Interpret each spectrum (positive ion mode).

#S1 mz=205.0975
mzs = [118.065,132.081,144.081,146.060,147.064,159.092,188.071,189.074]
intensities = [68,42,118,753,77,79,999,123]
annotation = ["C8H8N+","C9H10N+","C10H10N+","C9H8NO+","","C10H11N2+","C11H10NO2+",""]
-> Tryptophan, C11H12N2O2, [M+H]+, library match (level 2). SMILES NC(Cc1c[nH]c2ccccc12)C(=O)O Ambiguous: O=C(O)CNCc1c[nH]c2ccccc12 fits too. Retention time: 1.0 min.

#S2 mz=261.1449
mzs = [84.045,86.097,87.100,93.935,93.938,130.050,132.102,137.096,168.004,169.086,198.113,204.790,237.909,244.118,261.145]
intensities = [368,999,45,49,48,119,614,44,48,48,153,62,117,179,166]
annotation = ["C4H6NO+","C5H12N+","","","","C5H8NO3+","C6H14NO2+","","","C9H13O3+","C10H16NO3+","","","C11H18NO5+","C11H21N2O5+ precursor"]
-> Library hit: gamma-Glutamylleucine; C11H20N2O5; [M+H]+; CC(C)CC(N=C(O)CCC(N)C(=O)O)C(=O)O. Regioisomers cannot be ruled out by MS2. Retention time: 1.1 min.

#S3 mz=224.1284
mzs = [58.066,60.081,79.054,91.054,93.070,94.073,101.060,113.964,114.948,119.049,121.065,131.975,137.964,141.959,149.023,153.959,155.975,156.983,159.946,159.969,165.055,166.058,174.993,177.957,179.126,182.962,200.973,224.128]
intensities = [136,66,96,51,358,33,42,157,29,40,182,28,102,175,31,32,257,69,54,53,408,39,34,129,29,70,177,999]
annotation = ["C3H8N+","C3H10N+","C6H7+","C7H7+","C7H9+","","C5H9O2+","","","C8H7O+","C8H9O+","","","","","","","","","","C9H9O3+","","","","","","","C12H18NO3+ precursor"]
-> Ion formula C12H18NO3+; adduct and structure open. Retention time: 1.1 min.

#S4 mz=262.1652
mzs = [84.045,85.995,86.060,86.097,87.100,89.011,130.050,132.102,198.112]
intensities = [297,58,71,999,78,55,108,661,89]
annotation = ["C4H6NO+","","C4H8NO+","C5H12N+","","","C5H8NO3+","C6H14NO2+","C10H16NO3+"]
-> Ion formula C12H24NO5+; adduct and structure open. Retention time: 1.1 min.

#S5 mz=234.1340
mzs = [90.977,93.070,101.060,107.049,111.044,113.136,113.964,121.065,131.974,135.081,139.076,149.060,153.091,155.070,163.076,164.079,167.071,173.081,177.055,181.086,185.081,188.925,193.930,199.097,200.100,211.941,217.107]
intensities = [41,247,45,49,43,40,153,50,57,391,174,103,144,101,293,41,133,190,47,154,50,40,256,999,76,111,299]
annotation = ["","C7H9+","C5H9O2+","C7H7O+","C6H7O2+","","","C8H9O+","","C9H11O+","C8H11O2+","C9H9O2+","C9H13O2+","C8H11O3+","C10H11O2+","","C9H11O3+","C8H13O4+","","C10H13O3+","C9H13O4+","","","C10H15O4+","","","C10H17O5+"]
-> Ion formula C10H20NO5+; adduct and structure open. Retention time: 1.2 min.

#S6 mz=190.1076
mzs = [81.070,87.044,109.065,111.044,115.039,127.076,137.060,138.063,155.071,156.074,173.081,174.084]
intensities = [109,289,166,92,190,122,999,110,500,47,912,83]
annotation = ["C6H9+","C4H7O2+","C7H9O+","C6H7O2+","C5H7O3+","C7H11O2+","C8H9O2+","","C8H11O3+","","C8H13O4+",""]
-> Ion formula C8H16NO4+; adduct and structure open. Retention time: 1.3 min.

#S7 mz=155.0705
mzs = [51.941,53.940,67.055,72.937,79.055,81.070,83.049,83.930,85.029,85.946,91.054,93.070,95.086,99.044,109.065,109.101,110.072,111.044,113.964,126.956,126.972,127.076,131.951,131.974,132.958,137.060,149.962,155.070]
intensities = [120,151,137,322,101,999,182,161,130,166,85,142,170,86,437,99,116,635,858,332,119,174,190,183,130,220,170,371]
annotation = ["","","C5H7+","","C6H7+","C6H9+","C5H7O+","","C4H5O2+","","C7H7+","C7H9+","","C5H7O2+","C7H9O+","","","C6H7O2+","","","","C7H11O2+","","","","C8H9O2+","","C8H11O3+ precursor"]
-> Ion formula C8H11O3+; adduct and structure open. Retention time: 1.4 min.

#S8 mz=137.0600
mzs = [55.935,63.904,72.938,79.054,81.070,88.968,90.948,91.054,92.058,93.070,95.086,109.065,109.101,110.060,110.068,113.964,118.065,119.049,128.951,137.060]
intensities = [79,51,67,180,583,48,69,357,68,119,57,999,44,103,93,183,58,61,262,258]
annotation = ["","","","C6H7+","C6H9+","","","C7H7+","","C7H9+","","C7H9O+","","","","","","C8H7O+","","C8H9O2+ precursor"]
-> Ion formula C8H9O2+; adduct and structure open. Retention time: 1.4 min.

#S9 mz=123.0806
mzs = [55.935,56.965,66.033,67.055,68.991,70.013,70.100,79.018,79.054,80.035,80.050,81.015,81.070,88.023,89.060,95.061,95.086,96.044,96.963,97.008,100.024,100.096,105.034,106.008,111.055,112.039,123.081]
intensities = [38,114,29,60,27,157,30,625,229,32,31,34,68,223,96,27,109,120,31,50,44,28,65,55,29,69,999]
annotation = ["","","","C5H7+","","","","C5H3O+","C6H7+","","","","C6H9+","","","","C7H11+","","","","","","","","","","C8H11O+ precursor"]
-> Ion C8H11O+, likely [M+H]+ of C8H10O; structure open. Retention time: 1.5 min.

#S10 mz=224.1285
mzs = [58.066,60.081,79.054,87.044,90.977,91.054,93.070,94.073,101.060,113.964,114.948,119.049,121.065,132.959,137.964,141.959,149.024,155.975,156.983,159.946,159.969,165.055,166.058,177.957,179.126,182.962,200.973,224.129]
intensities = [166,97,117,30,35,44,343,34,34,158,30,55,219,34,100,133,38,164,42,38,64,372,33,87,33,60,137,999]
annotation = ["C3H8N+","C3H10N+","C6H7+","C4H7O2+","","C7H7+","C7H9+","","C5H9O2+","","","C8H7O+","C8H9O+","","","","","","","","","C9H9O3+","","","","","","C12H18NO3+ precursor"]
-> Ion formula C12H18NO3+; adduct and structure open. Retention time: 1.6 min.

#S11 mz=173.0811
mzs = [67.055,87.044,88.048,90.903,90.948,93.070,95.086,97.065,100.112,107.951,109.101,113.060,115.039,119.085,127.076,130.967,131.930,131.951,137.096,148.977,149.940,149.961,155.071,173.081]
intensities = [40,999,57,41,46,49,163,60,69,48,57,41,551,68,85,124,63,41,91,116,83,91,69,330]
annotation = ["C5H7+","C4H7O2+","","","","C7H9+","C7H11+","C6H9O+","","","","C6H9O2+","C5H7O3+","","C7H11O2+","","","","","","","","C8H11O3+","C8H13O4+ precursor"]
-> Ion formula C8H13O4+; adduct and structure open. Retention time: 1.6 min.

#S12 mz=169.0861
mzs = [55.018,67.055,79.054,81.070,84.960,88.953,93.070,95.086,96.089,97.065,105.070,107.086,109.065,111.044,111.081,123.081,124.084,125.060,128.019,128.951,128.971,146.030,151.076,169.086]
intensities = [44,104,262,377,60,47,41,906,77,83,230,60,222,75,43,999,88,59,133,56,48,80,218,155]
annotation = ["C3H3O+","C5H7+","C6H7+","C6H9+","","","C7H9+","C7H11+","","C6H9O+","C8H9+","C8H11+","C7H9O+","C6H7O2+","C7H11O+","C8H11O+","","C7H9O2+","","","","","C9H11O2+","C9H13O3+ precursor"]
-> Ion formula C9H13O3+; adduct and structure open. Retention time: 1.7 min.

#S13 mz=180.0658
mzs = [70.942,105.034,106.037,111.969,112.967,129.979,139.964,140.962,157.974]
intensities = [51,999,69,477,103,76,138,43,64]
annotation = ["","C7H5O+","","","","","","",""]
-> Ion formula C9H10NO3+; adduct and structure open. Likely class: Benzene and substituted derivatives. Retention time: 1.7 min.

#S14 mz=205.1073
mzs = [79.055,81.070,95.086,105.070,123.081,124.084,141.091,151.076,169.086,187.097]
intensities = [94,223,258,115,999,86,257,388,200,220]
annotation = ["C6H7+","C6H9+","C7H11+","C8H9+","C8H11O+","","C8H13O2+","C9H11O2+","C9H13O3+","C9H15O4+"]
-> Ion C9H17O5+, likely [M+H]+ of C9H16O5; structure open. Retention time: 1.7 min.

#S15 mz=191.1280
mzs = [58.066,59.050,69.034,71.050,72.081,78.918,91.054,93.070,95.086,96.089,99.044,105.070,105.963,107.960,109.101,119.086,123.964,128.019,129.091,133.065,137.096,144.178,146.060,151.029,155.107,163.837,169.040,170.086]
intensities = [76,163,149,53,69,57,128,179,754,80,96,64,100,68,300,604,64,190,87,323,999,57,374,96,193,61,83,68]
annotation = ["","C3H7O+","C4H5O+","C4H7O+","","","C7H7+","C7H9+","C7H11+","","C5H7O2+","C8H9+","","","C8H13+","C9H11+","","","C7H13O2+","","C9H13O+","","","","C9H15O2+","","",""]
-> Ion C9H19O4+, likely [M+H]+ of C9H18O4; structure open. Retention time: 1.7 min.

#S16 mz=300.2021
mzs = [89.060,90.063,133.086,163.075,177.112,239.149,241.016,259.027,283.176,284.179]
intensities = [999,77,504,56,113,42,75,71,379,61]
annotation = ["C4H9O2+","","C6H13O3+","C10H11O2+","","C10H23O6+","","","C12H27O7+",""]
-> C12H26O7, seen as [M+NH4]+; assigned to Hexaethylene glycol, OCCOCCOCCOCCOCCOCCO. Retention time: 1.8 min.
Possible structures for C12H26O7 [M+NH4]+ (probability): Hexaethylene glycol, OCCOCCOCCOCCOCCOCCO, p=0.94; something else, p=0.06

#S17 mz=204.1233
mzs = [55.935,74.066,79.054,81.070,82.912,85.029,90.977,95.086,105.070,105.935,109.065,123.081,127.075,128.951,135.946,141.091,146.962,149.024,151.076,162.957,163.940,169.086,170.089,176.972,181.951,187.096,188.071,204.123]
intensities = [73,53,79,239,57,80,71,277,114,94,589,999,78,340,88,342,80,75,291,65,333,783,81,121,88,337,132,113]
annotation = ["","","C6H7+","C6H9+","","C4H5O2+","","C7H11+","C8H9+","","C7H9O+","C8H11O+","C7H11O2+","","","C8H13O2+","","","C9H11O2+","","","C9H13O3+","","","","C9H15O4+","","C9H18NO4+ precursor"]
-> Ion C9H18NO4+, likely [M+NH4]+ of C9H14O4; structure open. Retention time: 1.8 min.

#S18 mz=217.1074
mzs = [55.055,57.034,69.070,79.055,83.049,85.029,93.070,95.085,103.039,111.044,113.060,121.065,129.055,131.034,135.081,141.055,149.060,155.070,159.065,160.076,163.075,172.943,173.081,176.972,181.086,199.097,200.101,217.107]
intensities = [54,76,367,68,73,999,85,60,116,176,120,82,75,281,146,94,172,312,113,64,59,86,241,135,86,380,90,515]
annotation = ["C4H7+","C3H5O+","C5H9+","C6H7+","C5H7O+","C4H5O2+","C7H9+","C7H11+","C4H7O3+","C6H7O2+","C6H9O2+","C8H9O+","C6H9O3+","C5H7O4+","C9H11O+","C7H9O3+","C9H9O2+","C8H11O3+","C7H11O4+","","C10H11O2+","","C8H13O4+","","C10H13O3+","C10H15O4+","","C10H17O5+ precursor"]
-> Ion formula C10H17O5+; adduct and structure open. Retention time: 2.0 min.

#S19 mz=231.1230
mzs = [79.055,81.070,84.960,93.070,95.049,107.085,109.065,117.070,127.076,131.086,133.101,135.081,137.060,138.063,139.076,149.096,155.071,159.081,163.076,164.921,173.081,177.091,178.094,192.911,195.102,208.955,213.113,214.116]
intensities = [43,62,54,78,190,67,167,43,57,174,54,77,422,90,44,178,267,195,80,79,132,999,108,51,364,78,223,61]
annotation = ["C6H7+","C6H9+","","C7H9+","C6H7O+","C8H11+","C7H9O+","C9H9+","C7H11O2+","C10H11+","C10H13+","C9H11O+","C8H9O2+","","C8H11O2+","C10H13O+","C8H11O3+","C11H11O+","C10H11O2+","","C8H13O4+","C11H13O2+","","","C11H15O3+","","C11H17O4+",""]
-> Ion C11H19O5+, likely [M+H]+ of C11H18O5; structure open. Retention time: 2.0 min.

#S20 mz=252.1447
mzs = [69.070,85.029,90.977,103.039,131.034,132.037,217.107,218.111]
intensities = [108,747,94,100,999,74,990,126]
annotation = ["C5H9+","C4H5O2+","","C4H7O3+","C5H7O4+","","C10H17O5+",""]
-> Ion C10H22NO6+, likely [M+NH4]+ of C10H18O6; structure open. Retention time: 2.0 min.

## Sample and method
Organism: Mus musculus
Instrument: Q Exactive
Material: serum
Method: C18 positive mode DDA Q Exactive
Title: Maternal Infant Mouse Antibiotics
Keywords: antibiotics, milk
